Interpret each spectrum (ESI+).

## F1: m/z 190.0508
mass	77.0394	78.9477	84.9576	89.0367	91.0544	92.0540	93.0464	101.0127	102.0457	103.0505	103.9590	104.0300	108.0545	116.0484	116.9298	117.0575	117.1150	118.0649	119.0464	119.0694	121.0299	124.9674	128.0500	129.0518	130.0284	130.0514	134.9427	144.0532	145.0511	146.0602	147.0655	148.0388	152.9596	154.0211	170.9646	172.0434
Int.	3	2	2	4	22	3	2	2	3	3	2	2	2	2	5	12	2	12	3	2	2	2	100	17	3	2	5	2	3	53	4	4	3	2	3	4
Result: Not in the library, but it fragments like 2-oxo-1,2,3,4-tetrahydroquinoline-4-carboxylic acid (O=C1CC(C(=O)O)c2ccccc2N1) offset by -2.0157 = -H2. So [M+H]+ of C10H7NO3. The link is tentative. Retention 45 s.
Fragment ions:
- m/z 77.0394 C6H5+
- m/z 91.0544 C7H7+ (loss of C3HNO3)
- m/z 116.0484 C8H6N+ (loss of C2H2O3)
- m/z 118.0649 C8H8N+ (loss of C2O3)
- m/z 128.0500 C9H6N+ (loss of CH2O3)
- m/z 146.0602 C9H8NO+ (loss of CO2)

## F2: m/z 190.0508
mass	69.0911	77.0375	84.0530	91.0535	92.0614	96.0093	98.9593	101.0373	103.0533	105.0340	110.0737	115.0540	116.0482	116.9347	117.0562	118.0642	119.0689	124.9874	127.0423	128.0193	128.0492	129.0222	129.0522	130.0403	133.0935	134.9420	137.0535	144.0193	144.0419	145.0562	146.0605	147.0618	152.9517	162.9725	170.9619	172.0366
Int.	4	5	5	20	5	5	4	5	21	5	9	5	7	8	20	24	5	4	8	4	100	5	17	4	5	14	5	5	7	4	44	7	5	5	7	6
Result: Ion formula C10H8NO3+; adduct and structure open. (p = 1.00). Retention 46 s.
Structure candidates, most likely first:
- 2-hydroxyquinolin-1-ium-1-carboxylic acid, O=C(O)[n+]1c(O)ccc2ccccc21 as [M+H]+ 23%
- quinolin-8-yl hydrogen carbonate, O=C(O)Oc1cccc2cccnc12 as [M+H]+ 13%
- 1-oxoisoquinoline-2-carboxylic acid, O=C(O)n1ccc2ccccc2c1=O as [M+H]+ 10%
- 4-oxoquinoline-1-carboxylic acid, O=C(O)n1ccc(=O)c2ccccc21 as [M+H]+ 7%
- not listed 47%
Fragment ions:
- m/z 77.0375 C6H5+
- m/z 91.0535 C7H7+ (loss of C3HNO3)
- m/z 96.0093 C4H2NO2+ (loss of C6H6O)
- m/z 101.0373 C8H5+ (loss of C2H3NO3)
- m/z 103.0533 C8H7+ (loss of C2HNO3)
- m/z 105.0340 C7H5O+ (loss of C3H3NO2)
- m/z 115.0540 C9H7+ (loss of CHNO3)
- m/z 116.0482 C8H6N+ (loss of C2H2O3)
- m/z 118.0642 C8H8N+ (loss of C2O3)
- m/z 128.0492 C9H6N+ (loss of CH2O3)
- m/z 146.0605 C9H8NO+ (loss of CO2)

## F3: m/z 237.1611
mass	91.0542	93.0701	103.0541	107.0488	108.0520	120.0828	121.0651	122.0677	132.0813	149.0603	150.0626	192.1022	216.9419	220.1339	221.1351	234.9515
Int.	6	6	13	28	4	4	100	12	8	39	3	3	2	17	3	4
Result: C13H21N2O2+; most likely C13H20N2O2 as [M+H]+. No structure assigned. Class: Benzene and substituted derivatives. (p = 0.98). Retention 53 s.
Structure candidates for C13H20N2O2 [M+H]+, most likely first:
- NCCCCNC(=O)CCc1cccc(O)c1 (in silico) 17%
- N-(4-aminobutyl)-3-(2-hydroxyphenyl)propanamide, NCCCCNC(=O)CCc1ccccc1O 5%
- not listed 78%
Fragment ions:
- m/z 91.0542 C7H7+
- m/z 93.0701 C7H9+
- m/z 103.0541 C8H7+
- m/z 107.0488 C7H7O+
- m/z 121.0651 C8H9O+
- m/z 132.0813 C9H10N+
- m/z 149.0603 C9H9O2+ (loss of C4H12N2)
- m/z 220.1339 C13H18NO2+ (loss of NH3)

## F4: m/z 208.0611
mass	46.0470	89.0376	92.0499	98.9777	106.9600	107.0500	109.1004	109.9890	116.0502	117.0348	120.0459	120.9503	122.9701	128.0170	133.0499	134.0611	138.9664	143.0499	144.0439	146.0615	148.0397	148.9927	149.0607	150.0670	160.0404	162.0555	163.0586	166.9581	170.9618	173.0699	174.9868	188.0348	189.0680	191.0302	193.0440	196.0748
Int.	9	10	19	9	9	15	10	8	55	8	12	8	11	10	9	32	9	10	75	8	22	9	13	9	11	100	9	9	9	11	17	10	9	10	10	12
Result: Ion formula probably C10H10NO4+. (p = 0.86). Retention 87 s.
Fragment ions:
- m/z 89.0376 C7H5+
- m/z 92.0499 C6H6N+
- m/z 107.0500 C7H7O+
- m/z 116.0502 C8H6N+ (loss of C2H4O4)
- m/z 134.0611 C8H8NO+ (loss of C2H2O3)
- m/z 144.0439 C9H6NO+ (loss of CH2O2 + H2O)
- m/z 148.0397 C8H6NO2+ (loss of C2H4O2)
- m/z 149.0607 C9H9O2+ (loss of CHNO2)
- m/z 160.0404 C9H6NO2+ (loss of CH4O2)
- m/z 162.0555 C9H8NO2+ (loss of CH2O2)

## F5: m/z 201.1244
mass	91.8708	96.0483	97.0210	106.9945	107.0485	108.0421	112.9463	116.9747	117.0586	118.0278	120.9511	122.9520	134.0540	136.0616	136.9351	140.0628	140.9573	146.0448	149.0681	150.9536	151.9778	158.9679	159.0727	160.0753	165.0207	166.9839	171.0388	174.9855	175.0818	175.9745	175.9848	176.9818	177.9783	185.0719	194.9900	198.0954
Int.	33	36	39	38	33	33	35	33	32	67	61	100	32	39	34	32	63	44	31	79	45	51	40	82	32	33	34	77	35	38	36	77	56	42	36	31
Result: Unassigned. Retention 142 s.

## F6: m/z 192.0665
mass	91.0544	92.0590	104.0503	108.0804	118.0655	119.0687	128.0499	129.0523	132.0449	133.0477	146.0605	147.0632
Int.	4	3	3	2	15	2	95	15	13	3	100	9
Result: Putatively (2-oxo-2,3-dihydro-1H-indol-3-yl)acetic acid (C10H9NO3, [M+H]+): O=C(O)CC1C(O)=Nc2ccccc21 The isomer 2-oxo-1,2,3,4-tetrahydroquinoline-4-carboxylic acid (O=C1CC(C(=O)O)c2ccccc2N1) fits about as well. Belongs to Organoheterocyclic compounds / Indoles and derivatives. Retention 148 s.
Fragment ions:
- m/z 91.0544 C7H7+
- m/z 104.0503 C7H6N+ (loss of C3H4O3)
- m/z 118.0655 C8H8N+ (loss of C2H2O3)
- m/z 128.0499 C9H6N+ (loss of CH2O2 + H2O)
- m/z 132.0449 C8H6NO+ (loss of C2H4O2)
- m/z 146.0605 C9H8NO+ (loss of CH2O2)

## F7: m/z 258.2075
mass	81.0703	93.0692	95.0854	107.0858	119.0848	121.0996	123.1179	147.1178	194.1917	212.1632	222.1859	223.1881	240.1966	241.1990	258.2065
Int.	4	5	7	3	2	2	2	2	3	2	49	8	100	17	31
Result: C14H28NO3+; most likely C14H27NO3 as [M+H]+. No structure assigned. (p = 0.92). Retention 178 s.
Structure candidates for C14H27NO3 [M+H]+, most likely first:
- CC1NC(CCCCCCCC(=O)O)CCC1O 12%
- not listed 88%
Fragment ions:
- m/z 93.0692 C7H9+
- m/z 95.0854 C7H11+
- m/z 222.1859 C14H24NO+ (loss of 2 H2O)
- m/z 240.1966 C14H26NO2+ (loss of H2O)
- m/z 258.2065 C14H28NO3+ precursor

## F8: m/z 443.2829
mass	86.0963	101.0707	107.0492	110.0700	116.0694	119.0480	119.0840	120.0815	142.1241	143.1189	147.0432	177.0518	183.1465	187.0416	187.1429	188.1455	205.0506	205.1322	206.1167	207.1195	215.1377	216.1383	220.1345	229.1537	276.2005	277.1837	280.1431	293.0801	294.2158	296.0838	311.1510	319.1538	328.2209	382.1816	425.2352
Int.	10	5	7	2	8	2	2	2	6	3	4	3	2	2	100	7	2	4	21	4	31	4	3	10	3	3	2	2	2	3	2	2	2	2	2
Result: C21H39N4O6+; most likely C21H38N4O6 as [M+H]+. No structure assigned. (p = 0.94). Retention 194 s.
Structure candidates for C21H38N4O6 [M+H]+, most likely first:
- CCC(C)C(NC(=O)C(N)C(C)O)C(=O)NC(CC(C)C)C(=O)N1CCCC1C(=O)O (in silico) 5%
- CCC(C)C(NC(=O)C(CC(C)C)NC(=O)C(N)C(C)O)C(=O)N1CCCC1C(=O)O (in silico) 4%
- CC(C)CC(NC(=O)C(N)C(C)O)C(=O)NC(CC(C)C)C(=O)N1CCCC1C(=O)O (in silico) 4%
- not listed 87%
Fragment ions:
- m/z 86.0963 C5H12N+
- m/z 101.0707 C4H9N2O+
- m/z 107.0492 C7H7O+
- m/z 147.0432 C9H7O2+
- m/z 187.1429 C9H19N2O2+
- m/z 205.1322 C12H17N2O+
- m/z 206.1167 C12H16NO2+
- m/z 215.1377 C10H19N2O3+
- m/z 229.1537 C11H21N2O3+

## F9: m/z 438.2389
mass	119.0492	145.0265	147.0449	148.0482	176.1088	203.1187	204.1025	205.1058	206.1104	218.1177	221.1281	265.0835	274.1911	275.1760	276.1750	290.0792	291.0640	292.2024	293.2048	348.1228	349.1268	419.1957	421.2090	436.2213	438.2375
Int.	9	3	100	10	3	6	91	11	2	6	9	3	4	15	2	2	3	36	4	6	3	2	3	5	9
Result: Formula C25H31N3O4, ion [M+H]+. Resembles Dicoumaroyl Spermidine (O=C(C=Cc1ccc(O)cc1)NCCCCNCCCNC(=O)C=Cc1ccc(O)cc1) but not peak for peak; possibly an isomer. Belongs to Benzenoids / Benzene and substituted derivatives. Retention 202 s.
Fragment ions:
- m/z 119.0492 C8H7O+
- m/z 147.0449 C9H7O2+
- m/z 203.1187 C12H15N2O+
- m/z 204.1025 C12H14NO2+
- m/z 221.1281 C12H17N2O2+
- m/z 274.1911 C16H24N3O+
- m/z 275.1760 C16H23N2O2+
- m/z 276.1750 C20H22N+
- m/z 292.2024 C16H26N3O2+
- m/z 421.2090 C25H29N2O4+ (loss of NH3)
- m/z 438.2375 C25H32N3O4+ precursor

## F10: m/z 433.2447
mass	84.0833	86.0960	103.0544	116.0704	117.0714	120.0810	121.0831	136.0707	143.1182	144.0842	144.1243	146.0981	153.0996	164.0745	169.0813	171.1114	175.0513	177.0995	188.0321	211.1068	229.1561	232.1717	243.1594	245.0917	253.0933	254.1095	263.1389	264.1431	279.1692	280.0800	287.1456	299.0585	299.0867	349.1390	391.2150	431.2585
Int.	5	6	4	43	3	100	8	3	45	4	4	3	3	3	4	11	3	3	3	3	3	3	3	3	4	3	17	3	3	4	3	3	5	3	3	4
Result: C22H33N4O5+; most likely C22H32N4O5 as [M+H]+. No structure assigned. (p = 0.94). Retention 215 s.
Fragment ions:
- m/z 86.0960 C5H12N+
- m/z 116.0704 C5H10NO2+
- m/z 120.0810 C8H10N+
- m/z 143.1182 C7H15N2O+
- m/z 169.0813 C4H13N2O5+
- m/z 171.1114 C8H15N2O2+
- m/z 263.1389 C14H19N2O3+

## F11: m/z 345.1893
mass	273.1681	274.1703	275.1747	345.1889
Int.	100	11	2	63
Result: C15H30NaO7+; most likely C15H30O7 as [M+Na]+. No structure assigned. (p = 0.98). Retention 229 s.
Structure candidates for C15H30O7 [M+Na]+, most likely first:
- CC(O)COC(C)COC(C)COC(C)COCCC(=O)O 22%
- CC(O)COC(C)COC(C)COC(C)COC(C)C(=O)O (in silico) 12%
- CCCCOCCOCCOCCOCCOCCC(=O)O 7%
- not listed 59%

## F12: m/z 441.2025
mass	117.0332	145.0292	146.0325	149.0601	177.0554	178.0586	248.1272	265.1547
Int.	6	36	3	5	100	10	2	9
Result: Tentative: Diferuloyl putrescine (C24H28N2O6, [M+H]+), COc1cc(C=CC(=O)NCCCCNC(=O)C=Cc2ccc(O)c(OC)c2)ccc1O, or a close isomer. Retention 247 s.
Fragment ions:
- m/z 117.0332 C8H5O+
- m/z 145.0292 C9H5O2+
- m/z 149.0601 C9H9O2+
- m/z 177.0554 C10H9O3+
- m/z 248.1272 C14H18NO3+
- m/z 265.1547 C14H21N2O3+

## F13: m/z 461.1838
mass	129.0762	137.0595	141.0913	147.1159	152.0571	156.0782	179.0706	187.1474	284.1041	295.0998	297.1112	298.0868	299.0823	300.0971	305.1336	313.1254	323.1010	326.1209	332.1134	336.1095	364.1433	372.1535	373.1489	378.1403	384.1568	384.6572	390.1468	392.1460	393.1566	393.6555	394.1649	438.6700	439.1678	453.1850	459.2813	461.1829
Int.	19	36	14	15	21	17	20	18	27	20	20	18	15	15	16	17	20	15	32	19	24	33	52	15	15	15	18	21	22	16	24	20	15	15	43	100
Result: Unknown. Retention 258 s.

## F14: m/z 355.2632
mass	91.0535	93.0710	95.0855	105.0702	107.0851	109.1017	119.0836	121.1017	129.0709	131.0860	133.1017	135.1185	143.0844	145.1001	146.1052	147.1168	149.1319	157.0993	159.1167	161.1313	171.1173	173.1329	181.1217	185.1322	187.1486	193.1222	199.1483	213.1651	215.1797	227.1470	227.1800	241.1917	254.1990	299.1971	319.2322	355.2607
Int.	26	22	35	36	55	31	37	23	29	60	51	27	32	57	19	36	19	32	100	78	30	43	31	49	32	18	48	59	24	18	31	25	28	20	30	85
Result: Ion formula C24H35O2+; adduct and structure open. Class: Steroids and steroid derivatives. (p = 1.00). Retention 291 s.
Fragment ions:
- m/z 91.0535 C7H7+
- m/z 93.0710 C7H9+
- m/z 95.0855 C7H11+
- m/z 105.0702 C8H9+
- m/z 107.0851 C8H11+
- m/z 109.1017 C8H13+
- m/z 121.1017 C9H13+
- m/z 129.0709 C10H9+
- m/z 131.0860 C10H11+
- m/z 133.1017 C10H13+
- m/z 143.0844 C11H11+
- m/z 145.1001 C11H13+
- m/z 147.1168 C11H15+
- m/z 149.1319 C11H17+
- m/z 159.1167 C12H15+
- m/z 161.1313 C12H17+
- m/z 171.1173 C13H15+
- m/z 173.1329 C13H17+
- m/z 181.1217 C11H17O2+
- m/z 185.1322 C14H17+
- m/z 187.1486 C14H19+
- m/z 193.1222 C12H17O2+
- m/z 199.1483 C15H19+
- m/z 213.1651 C16H21+
- m/z 215.1797 C16H23+
- m/z 227.1800 C17H23+
- m/z 355.2607 C24H35O2+ precursor

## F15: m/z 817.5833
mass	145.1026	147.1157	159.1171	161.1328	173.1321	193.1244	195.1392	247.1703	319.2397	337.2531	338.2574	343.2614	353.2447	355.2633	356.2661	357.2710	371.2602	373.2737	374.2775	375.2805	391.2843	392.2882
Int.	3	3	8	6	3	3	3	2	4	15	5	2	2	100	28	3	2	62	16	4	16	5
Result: Ion formula C48H81O10+; adduct and structure open. Class: Steroids and steroid derivatives. (p = 1.00). Retention 302 s.
Structure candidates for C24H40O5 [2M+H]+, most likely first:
- cholic acid, CC(CCC(=O)O)C1CCC2C3C(O)CC4CC(O)CCC4(C)C3CC(O)C12C 30%
- not listed 70%
Fragment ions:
- m/z 159.1171 C12H15+
- m/z 161.1328 C12H17+
- m/z 319.2397 C24H31+
- m/z 337.2531 C24H33O+
- m/z 355.2633 C24H35O2+
- m/z 373.2737 C24H37O3+
- m/z 391.2843 C24H39O4+

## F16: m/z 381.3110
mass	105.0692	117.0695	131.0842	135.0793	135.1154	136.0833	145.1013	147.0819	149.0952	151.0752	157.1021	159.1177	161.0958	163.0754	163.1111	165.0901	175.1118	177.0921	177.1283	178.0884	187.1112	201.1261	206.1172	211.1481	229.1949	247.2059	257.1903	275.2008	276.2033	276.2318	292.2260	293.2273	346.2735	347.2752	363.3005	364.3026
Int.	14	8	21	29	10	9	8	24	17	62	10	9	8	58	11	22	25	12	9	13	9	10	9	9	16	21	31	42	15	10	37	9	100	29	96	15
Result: Ion formula probably C22H41N2O3+. (p = 0.55). Retention 308 s.
Fragment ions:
- m/z 105.0692 C8H9+
- m/z 117.0695 C9H9+
- m/z 131.0842 C10H11+
- m/z 135.0793 C9H11O+
- m/z 145.1013 C11H13+
- m/z 149.0952 C10H13O+
- m/z 151.0752 C9H11O2+
- m/z 157.1021 C12H13+
- m/z 159.1177 C12H15+
- m/z 161.0958 C11H13O+
- m/z 163.0754 C10H11O2+
- m/z 163.1111 C11H15O+
- m/z 165.0901 C10H13O2+
- m/z 175.1118 C12H15O+
- m/z 177.0921 C11H13O2+
- m/z 177.1283 C12H17O+
- m/z 187.1112 C13H15O+
- m/z 201.1261 C14H17O+
- m/z 206.1172 C12H16NO2+
- m/z 247.2059 C17H27O+
- m/z 276.2318 C18H30NO+
- m/z 292.2260 C18H30NO2+ (loss of C4H11NO)
- m/z 346.2735 C22H36NO2+ (loss of H2O + NH3)
- m/z 363.3005 C22H39N2O2+ (loss of H2O)

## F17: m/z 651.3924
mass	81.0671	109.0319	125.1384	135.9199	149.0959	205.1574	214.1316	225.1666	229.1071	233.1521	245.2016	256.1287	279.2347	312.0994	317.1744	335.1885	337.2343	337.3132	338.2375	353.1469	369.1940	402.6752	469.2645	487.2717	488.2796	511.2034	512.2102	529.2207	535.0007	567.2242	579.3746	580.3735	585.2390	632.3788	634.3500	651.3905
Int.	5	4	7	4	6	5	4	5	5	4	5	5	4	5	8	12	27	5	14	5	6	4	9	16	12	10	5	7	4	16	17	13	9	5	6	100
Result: No annotation. Retention 309 s.

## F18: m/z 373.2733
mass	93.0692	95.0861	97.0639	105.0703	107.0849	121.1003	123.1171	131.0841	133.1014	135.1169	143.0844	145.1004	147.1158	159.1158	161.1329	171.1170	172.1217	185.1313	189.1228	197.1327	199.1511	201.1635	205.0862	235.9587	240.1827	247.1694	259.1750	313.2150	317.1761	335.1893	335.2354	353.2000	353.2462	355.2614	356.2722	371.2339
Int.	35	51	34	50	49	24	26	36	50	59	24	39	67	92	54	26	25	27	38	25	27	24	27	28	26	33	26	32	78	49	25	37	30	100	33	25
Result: Ion formula C24H37O3+; adduct and structure open. Class: Steroids and steroid derivatives. (p = 1.00). Retention 311 s.
Structure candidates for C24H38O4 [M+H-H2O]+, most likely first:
- 3a,7k-chenodeoxy-cholic-acid, CC(CCC(=O)O)C1CCC2C3C(=O)CC4CC(O)CCC4(C)C3CCC12C 13%
- Apocholic acid, CC(CCC(=O)O)C1CCC2=C3CCC4CC(O)CCC4(C)C3CC(O)C21C 9%
- 3beta-Hydroxy-11-oxo-5beta-cholan-24-oic Acid, CC(CCC(=O)O)C1CCC2C3CCC4CC(O)CCC4(C)C3C(=O)CC12C 4%
- CC(CCC(=O)O)C1CCC2C3CC(=O)C4CC(O)CCC4(C)C3CCC12C 3%
- not listed 71%
Fragment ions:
- m/z 93.0692 C7H9+
- m/z 95.0861 C7H11+
- m/z 97.0639 C6H9O+
- m/z 105.0703 C8H9+
- m/z 107.0849 C8H11+
- m/z 121.1003 C9H13+
- m/z 123.1171 C9H15+
- m/z 133.1014 C10H13+
- m/z 135.1169 C10H15+
- m/z 143.0844 C11H11+
- m/z 145.1004 C11H13+
- m/z 147.1158 C11H15+
- m/z 159.1158 C12H15+
- m/z 161.1329 C12H17+
- m/z 171.1170 C13H15+
- m/z 185.1313 C14H17+
- m/z 197.1327 C15H17+
- m/z 201.1635 C15H21+
- m/z 205.0862 C12H13O3+
- m/z 247.1694 C16H23O2+
- m/z 313.2150 C21H29O2+ (loss of C3H8O)
- m/z 355.2614 C24H35O2+ (loss of H2O)

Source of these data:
Species: Mus musculus
Mass spectrometer: maXis
Treatment: pHMO in drinking water
Material: feces
Treatment stage: Post-treatment
Method: C18 reverse phase, positive ESI LC-MS/MS
Time: day after treatment: d8
